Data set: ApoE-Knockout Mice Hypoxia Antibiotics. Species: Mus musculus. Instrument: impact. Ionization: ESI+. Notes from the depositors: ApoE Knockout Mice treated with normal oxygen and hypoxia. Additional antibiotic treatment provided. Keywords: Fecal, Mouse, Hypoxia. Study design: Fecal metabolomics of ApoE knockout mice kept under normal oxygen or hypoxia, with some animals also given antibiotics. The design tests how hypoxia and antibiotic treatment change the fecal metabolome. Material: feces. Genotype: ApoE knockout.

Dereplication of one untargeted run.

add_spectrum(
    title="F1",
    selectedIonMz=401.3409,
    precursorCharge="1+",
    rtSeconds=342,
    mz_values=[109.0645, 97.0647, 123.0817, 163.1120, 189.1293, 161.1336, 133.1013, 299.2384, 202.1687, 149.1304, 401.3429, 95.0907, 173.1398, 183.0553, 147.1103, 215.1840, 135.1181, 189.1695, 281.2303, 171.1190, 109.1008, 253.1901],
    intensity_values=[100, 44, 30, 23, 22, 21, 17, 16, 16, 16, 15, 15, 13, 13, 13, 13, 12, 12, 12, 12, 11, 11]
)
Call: The ion is C27H45O2+. Likely class: Steroids and steroid derivatives. Confidence 0.99.
Assigned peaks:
- m/z 97.0647 C6H9O+
- m/z 109.0645 C7H9O+
- m/z 109.1008 C8H13+
- m/z 123.0817 C8H11O+
- m/z 133.1013 C10H13+
- m/z 135.1181 C10H15+
- m/z 161.1336 C12H17+
- m/z 163.1120 C11H15O+
- m/z 299.2384 C21H31O+
- m/z 401.3429 C27H45O2+ precursor
Structure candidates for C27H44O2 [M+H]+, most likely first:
- 7% 7-alpha-hydroxy-4-cholesten-3-one, CC(C)CCCC(C)C1CCC2C3C(O)CC4=CC(=O)CCC4(C)C3CCC12C
- 5% CC(C)CC(O)CC(C)C1CCC2C3CCC4=CC(=O)CCC4(C)C3CCC12C
- 4% CCC(CCC(C)(C)O)C1CCC2C3CCC4=CC(=O)CCC4(C)C3CCC12C
- 4% 3-oxocholest-4-en-26-ol, CC(CO)CCCC(C)C1CCC2C3CCC4=CC(=O)CCC4(C)C3CCC12C
- 80% not listed

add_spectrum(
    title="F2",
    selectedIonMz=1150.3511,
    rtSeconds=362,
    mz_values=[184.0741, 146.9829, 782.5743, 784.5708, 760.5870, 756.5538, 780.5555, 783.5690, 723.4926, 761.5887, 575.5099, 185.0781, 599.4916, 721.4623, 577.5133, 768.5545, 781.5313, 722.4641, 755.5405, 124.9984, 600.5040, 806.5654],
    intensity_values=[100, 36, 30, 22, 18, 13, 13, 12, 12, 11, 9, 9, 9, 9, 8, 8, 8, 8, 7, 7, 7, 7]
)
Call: No confident match or formula.

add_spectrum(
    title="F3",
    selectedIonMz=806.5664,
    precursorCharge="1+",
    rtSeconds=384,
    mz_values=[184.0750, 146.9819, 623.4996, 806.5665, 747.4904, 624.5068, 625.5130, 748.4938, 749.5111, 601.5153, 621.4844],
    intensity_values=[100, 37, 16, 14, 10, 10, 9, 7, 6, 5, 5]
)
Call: Ion C46H81NO8P+, likely [M+H]+ of C46H80NO8P; structure open. Likely class: Glycerophospholipids. Confidence 0.93.
Assigned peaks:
- m/z 184.0750 C5H15NO4P+
- m/z 621.4844 C34H70O7P+
- m/z 748.4938 C42H71NO8P+ (loss of C4H10)
- m/z 749.5111 C43H74O8P+ (loss of C3H7N)
- m/z 806.5665 C46H81NO8P+ precursor

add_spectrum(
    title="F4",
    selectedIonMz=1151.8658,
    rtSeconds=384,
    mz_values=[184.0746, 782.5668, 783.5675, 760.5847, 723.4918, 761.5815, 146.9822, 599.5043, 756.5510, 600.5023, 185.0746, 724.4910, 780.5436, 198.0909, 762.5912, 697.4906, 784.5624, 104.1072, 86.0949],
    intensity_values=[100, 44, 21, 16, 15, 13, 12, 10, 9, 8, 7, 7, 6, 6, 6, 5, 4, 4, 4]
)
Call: No confident match or formula.

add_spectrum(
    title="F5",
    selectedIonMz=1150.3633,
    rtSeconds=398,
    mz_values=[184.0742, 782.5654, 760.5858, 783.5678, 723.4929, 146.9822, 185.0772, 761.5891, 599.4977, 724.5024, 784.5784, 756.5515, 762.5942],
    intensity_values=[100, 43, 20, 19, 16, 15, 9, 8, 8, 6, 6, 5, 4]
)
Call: Unassigned.

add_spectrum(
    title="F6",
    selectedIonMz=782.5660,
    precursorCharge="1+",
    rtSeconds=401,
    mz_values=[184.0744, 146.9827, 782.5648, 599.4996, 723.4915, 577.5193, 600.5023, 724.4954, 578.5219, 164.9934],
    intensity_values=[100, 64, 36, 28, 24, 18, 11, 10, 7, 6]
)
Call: The ion is C42H82NNaO8P+. Likely class: Glycerophospholipids. Confidence 1.00.
Assigned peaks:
- m/z 146.9827 C2H5NaO4P+
- m/z 164.9934 C2H7NaO5P+
- m/z 723.4915 C39H73NaO8P+ (loss of C3H9N)
- m/z 782.5648 C42H82NNaO8P+ precursor

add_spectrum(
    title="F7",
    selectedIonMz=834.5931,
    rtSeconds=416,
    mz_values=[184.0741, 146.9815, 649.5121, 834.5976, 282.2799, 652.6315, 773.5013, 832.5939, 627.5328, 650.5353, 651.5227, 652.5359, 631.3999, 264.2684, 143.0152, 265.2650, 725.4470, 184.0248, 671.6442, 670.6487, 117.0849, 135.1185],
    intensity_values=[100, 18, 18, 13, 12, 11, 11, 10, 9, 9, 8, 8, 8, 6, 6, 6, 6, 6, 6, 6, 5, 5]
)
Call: No annotation.

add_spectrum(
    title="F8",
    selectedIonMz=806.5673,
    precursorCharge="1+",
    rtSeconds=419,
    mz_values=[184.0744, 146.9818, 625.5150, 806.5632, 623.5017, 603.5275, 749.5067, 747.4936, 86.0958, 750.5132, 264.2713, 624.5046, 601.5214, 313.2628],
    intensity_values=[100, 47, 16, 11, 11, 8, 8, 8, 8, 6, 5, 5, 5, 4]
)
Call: Ion C46H81NO8P+, likely [M+H]+ of C46H80NO8P; structure open. Likely class: Glycerophospholipids. Confidence 0.90.
Assigned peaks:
- m/z 86.0958 C5H12N+
- m/z 184.0744 C5H15NO4P+
- m/z 601.5214 C39H69O4+
- m/z 747.4936 C43H72O8P+ (loss of C3H9N)
- m/z 750.5132 C42H73NO8P+ (loss of C4H8)
- m/z 806.5632 C46H81NO8P+ precursor

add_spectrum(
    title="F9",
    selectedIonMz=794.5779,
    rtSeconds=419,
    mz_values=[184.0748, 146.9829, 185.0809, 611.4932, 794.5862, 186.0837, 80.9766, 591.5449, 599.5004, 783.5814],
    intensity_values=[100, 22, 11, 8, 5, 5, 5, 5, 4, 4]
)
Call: Unknown.

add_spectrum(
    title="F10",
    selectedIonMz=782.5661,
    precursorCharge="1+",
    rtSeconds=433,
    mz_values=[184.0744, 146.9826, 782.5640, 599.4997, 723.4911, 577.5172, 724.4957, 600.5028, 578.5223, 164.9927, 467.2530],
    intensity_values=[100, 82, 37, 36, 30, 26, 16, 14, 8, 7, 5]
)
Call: The ion is C42H82NNaO8P+. Likely class: Glycerophospholipids. Confidence 1.00.
Assigned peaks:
- m/z 146.9826 C2H5NaO4P+
- m/z 164.9927 C2H7NaO5P+
- m/z 467.2530 C23H41NaO6P+
- m/z 723.4911 C39H73NaO8P+ (loss of C3H9N)
- m/z 782.5640 C42H82NNaO8P+ precursor

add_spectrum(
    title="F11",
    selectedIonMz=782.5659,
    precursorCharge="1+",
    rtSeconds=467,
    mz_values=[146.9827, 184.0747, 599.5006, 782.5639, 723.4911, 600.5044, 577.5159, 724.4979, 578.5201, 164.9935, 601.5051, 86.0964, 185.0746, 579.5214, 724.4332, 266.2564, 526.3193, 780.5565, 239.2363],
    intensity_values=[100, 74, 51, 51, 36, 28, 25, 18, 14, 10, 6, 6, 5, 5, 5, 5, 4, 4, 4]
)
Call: Ion C42H82NNaO8P+, likely [M+Na]+ of C42H82NO8P; structure open. Likely class: Glycerophospholipids. Confidence 0.95.
Assigned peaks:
- m/z 86.0964 C5H12N+
- m/z 146.9827 C2H5NaO4P+
- m/z 164.9935 C2H7NaO5P+
- m/z 239.2363 C16H31O+
- m/z 723.4911 C39H73NaO8P+ (loss of C3H9N)
